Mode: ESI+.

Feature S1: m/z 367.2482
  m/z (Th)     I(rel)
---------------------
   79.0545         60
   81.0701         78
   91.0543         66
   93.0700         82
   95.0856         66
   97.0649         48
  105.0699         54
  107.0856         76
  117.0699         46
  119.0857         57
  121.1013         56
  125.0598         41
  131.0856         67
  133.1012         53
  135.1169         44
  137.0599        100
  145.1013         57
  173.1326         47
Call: The ion is C21H35O5+. Confidence 1.00. RT 10.0 min.
Peak formulas, by exact mass: 79.0545 = C6H7+ | 81.0701 = C6H9+ | 91.0543 = C7H7+ | 93.0700 = C7H9+ | 95.0856 = C7H11+ | 97.0649 = C6H9O+ | 105.0699 = C8H9+ | 107.0856 = C8H11+ | 117.0699 = C9H9+ | 119.0857 = C9H11+ | 121.1013 = C9H13+ | 125.0598 = C7H9O2+ | 131.0856 = C10H11+ | 133.1012 = C10H13+ | 135.1169 = C10H15+ | 137.0599 = C8H9O2+ | 145.1013 = C11H13+ | 173.1326 = C13H17+

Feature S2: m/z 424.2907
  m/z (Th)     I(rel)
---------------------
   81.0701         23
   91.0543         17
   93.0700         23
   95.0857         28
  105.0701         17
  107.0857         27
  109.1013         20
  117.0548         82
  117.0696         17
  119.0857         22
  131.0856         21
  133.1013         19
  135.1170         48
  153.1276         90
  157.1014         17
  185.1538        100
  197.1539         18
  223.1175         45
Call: C20H42NO8+; most likely C20H38O8 as [M+NH4]+. No structure assigned. Confidence 0.97. RT 9.9 min.
Peak formulas, by exact mass: 81.0701 = C6H9+ | 91.0543 = C7H7+ | 93.0700 = C7H9+ | 95.0857 = C7H11+ | 105.0701 = C8H9+ | 107.0857 = C8H11+ | 109.1013 = C8H13+ | 117.0548 = C5H9O3+ | 117.0696 = C9H9+ | 119.0857 = C9H11+ | 131.0856 = C10H11+ | 133.1013 = C10H13+ | 135.1170 = C10H15+ | 153.1276 = C10H17O+ | 157.1014 = C12H13+ | 185.1538 = C11H21O2+ | 197.1539 = C12H21O2+ | 223.1175 = C9H19O6+

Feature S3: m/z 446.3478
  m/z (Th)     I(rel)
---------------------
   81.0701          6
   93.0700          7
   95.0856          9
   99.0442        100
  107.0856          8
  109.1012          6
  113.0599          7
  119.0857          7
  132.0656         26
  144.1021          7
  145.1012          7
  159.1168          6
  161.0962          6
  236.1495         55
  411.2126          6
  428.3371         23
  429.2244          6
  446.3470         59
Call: Fragments are those of a lyso-DGTS or lyso-DGTA betaine lipid. Mass fits LDGTS 14:0, C24H47NO6, as [M+H]+. The spectrum gives chain length, not branching or attachment site. RT 9.8 min.
Peak formulas, by exact mass: 81.0701 = C6H9+ | 93.0700 = C7H9+ | 95.0856 = C7H11+ | 99.0442 = C5H7O2+ | 107.0856 = C8H11+ | 109.1012 = C8H13+ | 113.0599 = C6H9O2+ | 119.0857 = C9H11+ | 132.0656 = C5H10NO3+ | 144.1021 = C7H14NO2+ | 145.1012 = C11H13+ | 159.1168 = C12H15+ | 161.0962 = C11H13O+ | 236.1495 = C10H22NO5+ | 428.3371 = C24H46NO5+ (loss of H2O) | 446.3470 = precursor

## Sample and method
Source given for the study: Ocean Environmental Samples
MS platform: Q Exactive
Method: Q Exactive
Study: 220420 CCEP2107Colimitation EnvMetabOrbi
Keywords: Ocean
